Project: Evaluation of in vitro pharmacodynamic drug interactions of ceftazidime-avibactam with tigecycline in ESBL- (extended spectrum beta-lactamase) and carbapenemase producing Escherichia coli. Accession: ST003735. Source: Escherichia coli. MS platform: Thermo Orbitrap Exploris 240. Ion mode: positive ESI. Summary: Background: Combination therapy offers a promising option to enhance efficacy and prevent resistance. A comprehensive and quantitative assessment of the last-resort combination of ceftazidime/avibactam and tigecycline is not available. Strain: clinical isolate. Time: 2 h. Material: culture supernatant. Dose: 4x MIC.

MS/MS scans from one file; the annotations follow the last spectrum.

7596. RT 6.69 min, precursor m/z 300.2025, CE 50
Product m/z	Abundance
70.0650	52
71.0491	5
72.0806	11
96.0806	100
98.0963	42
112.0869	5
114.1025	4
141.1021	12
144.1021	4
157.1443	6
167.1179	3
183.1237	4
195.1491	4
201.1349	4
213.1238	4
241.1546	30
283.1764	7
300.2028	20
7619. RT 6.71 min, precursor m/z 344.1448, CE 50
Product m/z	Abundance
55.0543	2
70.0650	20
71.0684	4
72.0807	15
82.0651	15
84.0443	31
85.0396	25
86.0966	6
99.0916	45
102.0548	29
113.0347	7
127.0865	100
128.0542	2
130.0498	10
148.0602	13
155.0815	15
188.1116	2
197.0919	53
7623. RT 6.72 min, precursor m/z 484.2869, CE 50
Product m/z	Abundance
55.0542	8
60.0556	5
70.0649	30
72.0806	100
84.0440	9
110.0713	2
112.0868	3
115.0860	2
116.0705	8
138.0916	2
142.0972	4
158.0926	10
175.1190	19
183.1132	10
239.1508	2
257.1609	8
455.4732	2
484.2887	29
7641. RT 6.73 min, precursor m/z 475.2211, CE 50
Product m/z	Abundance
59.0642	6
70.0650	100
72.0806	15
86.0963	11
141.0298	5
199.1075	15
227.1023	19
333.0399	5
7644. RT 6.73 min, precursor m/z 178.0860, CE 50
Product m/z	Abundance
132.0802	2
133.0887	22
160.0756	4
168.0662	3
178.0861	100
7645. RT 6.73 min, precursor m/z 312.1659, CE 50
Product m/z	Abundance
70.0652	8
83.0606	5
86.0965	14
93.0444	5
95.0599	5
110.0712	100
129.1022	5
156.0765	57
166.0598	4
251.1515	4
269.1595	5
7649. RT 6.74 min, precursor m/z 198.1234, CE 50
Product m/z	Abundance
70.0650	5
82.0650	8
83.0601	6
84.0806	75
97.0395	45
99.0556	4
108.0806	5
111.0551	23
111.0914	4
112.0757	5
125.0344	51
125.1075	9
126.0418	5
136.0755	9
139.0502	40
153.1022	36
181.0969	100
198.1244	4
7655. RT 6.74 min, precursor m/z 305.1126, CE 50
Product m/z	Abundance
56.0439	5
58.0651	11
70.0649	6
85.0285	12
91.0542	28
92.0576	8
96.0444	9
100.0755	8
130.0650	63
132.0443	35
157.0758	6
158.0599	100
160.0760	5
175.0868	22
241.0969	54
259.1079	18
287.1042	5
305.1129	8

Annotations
7596 (300.2025): Likely formula C13H25N5O3 ([M+H]+, ion C13H26N5O3+). Class: Carboxylic acids and derivatives.
Annotated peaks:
  300.2028 C13H26N5O3+ (precursor)
  283.1764 C13H23N4O3+ loss of NH3
  241.1546 C12H21N2O3+ loss of CH5N3
  195.1491 C11H19N2O+
  183.1237 C8H15N4O+
  157.1443 C7H17N4+
  144.1021 C7H14NO2+
  141.1021 C7H13N2O+
  112.0869 C5H10N3+
  98.0963 C6H12N+
  96.0806 C6H10N+
  72.0806 C4H10N+
  71.0491 C4H7O+
  70.0650 C4H8N+
7619 (344.1448): Likely formula C14H21N3O7 ([M+H]+, ion C14H22N3O7+). Class: Carboxylic acids and derivatives.
Annotated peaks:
  197.0919 C9H13N2O3+
  155.0815 C7H11N2O2+
  148.0602 C5H10NO4+
  130.0498 C5H8NO3+
  127.0865 C6H11N2O+
  113.0347 C4H5N2O2+
  102.0548 C4H8NO2+
  99.0916 C5H11N2+
  86.0966 C5H12N+
  85.0396 C3H5N2O+
  84.0443 C4H6NO+
  82.0651 C5H8N+
  72.0807 C4H10N+
  70.0650 C4H8N+
7623 (484.2869): Composition C21H38N7O6+; not identified further.
Annotated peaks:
  484.2887 C21H38N7O6+ (precursor)
  257.1609 C11H21N4O3+
  183.1132 C9H15N2O2+
  175.1190 C6H15N4O2+
  158.0926 C6H12N3O2+
  142.0972 C6H12N3O+
  116.0705 C5H10NO2+
  84.0440 C4H6NO+
  72.0806 C4H10N+
  70.0649 C4H8N+
  55.0542 C4H7+
7641 (475.2211): Likely formula C20H34N4O7S ([M+H]+, ion C20H35N4O7S+). Class: Polypeptides.
Structure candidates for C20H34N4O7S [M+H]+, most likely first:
  CSCCC(NC(=O)C(NC(=O)C(CCC(=O)O)NC(=O)C1CCCN1)C(C)C)C(=O)O (in silico), p=21%
  none of these, p=79%
Annotated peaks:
  227.1023 C10H15N2O4+
  199.1075 C9H15N2O3+
  141.0298 C5H5N2O3+
  86.0963 C5H12N+
  72.0806 C4H10N+
  70.0650 C4H8N+
7644 (178.0860): Likely formula C10H11NO2 ([M+H]+, ion C10H12NO2+).
Structure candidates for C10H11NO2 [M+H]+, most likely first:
  2-(5-cyclopropyl-3-pyridinyl)acetic acid, O=C(O)Cc1cncc(C2CC2)c1, p=15%
  none of these, p=85%
Annotated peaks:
  178.0861 C10H12NO2+ (precursor)
  160.0756 C10H10NO+ loss of H2O
  132.0802 C9H10N+ loss of CH2O2
7645 (312.1659): Likely formula C13H21N5O4 ([M+H]+, ion C13H22N5O4+).
Structure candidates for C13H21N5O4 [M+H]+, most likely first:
  CC(C)CC(NC(N)=O)C(=O)NC(Cc1cnc[nH]1)C(=O)O (in silico), p=9%
  CCC(C)C(NC(N)=O)C(=O)NC(Cc1cnc[nH]1)C(=O)O (in silico), p=5%
  none of these, p=86%
Annotated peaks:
  269.1595 C12H21N4O3+ loss of HNCO
  156.0765 C6H10N3O2+
  129.1022 C6H13N2O+
  110.0712 C5H8N3+
  95.0599 C5H7N2+
  93.0444 C5H5N2+
  86.0965 C5H12N+
  83.0606 C4H7N2+
  70.0652 C4H8N+
7649 (198.1234): Composition C9H16N3O2+; not identified further.
Annotated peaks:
  198.1244 C9H16N3O2+ (precursor)
  181.0969 C9H13N2O2+ loss of NH3
  153.1022 C8H13N2O+ loss of CH3NO
  139.0502 C6H7N2O2+ loss of C3H9N
  136.0755 C8H10NO+ loss of CH6N2O
  125.1075 C7H13N2+ loss of C2H3NO2
  125.0344 C5H5N2O2+ loss of C4H11N
  112.0757 C6H10NO+ loss of C3H6N2O
  111.0914 C6H11N2+ loss of C3H5NO2
  111.0551 C5H7N2O+ loss of C4H9NO
  108.0806 C7H10N+ loss of C2H6N2O2
  99.0556 C4H7N2O+ loss of C5H9NO
  97.0395 C4H5N2O+
  84.0806 C5H10N+
  83.0601 C4H7N2+
  82.0650 C5H8N+
  70.0650 C4H8N+
7655 (305.1126): Likely formula C15H16N2O5 ([M+H]+, ion C15H17N2O5+).
Annotated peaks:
  305.1129 C15H17N2O5+ (precursor)
  259.1079 C14H15N2O3+ loss of CH2O2
  241.0969 C14H13N2O2+ loss of CH2O2 + H2O
  175.0868 C10H11N2O+
  160.0760 C10H10NO+
  158.0599 C10H8NO+
  157.0758 C10H9N2+
  132.0443 C8H6NO+
  130.0650 C9H8N+
  100.0755 C5H10NO+
  96.0444 C5H6NO+
  91.0542 C7H7+
  85.0285 C4H5O2+
  70.0649 C4H8N+
  58.0651 C3H8N+
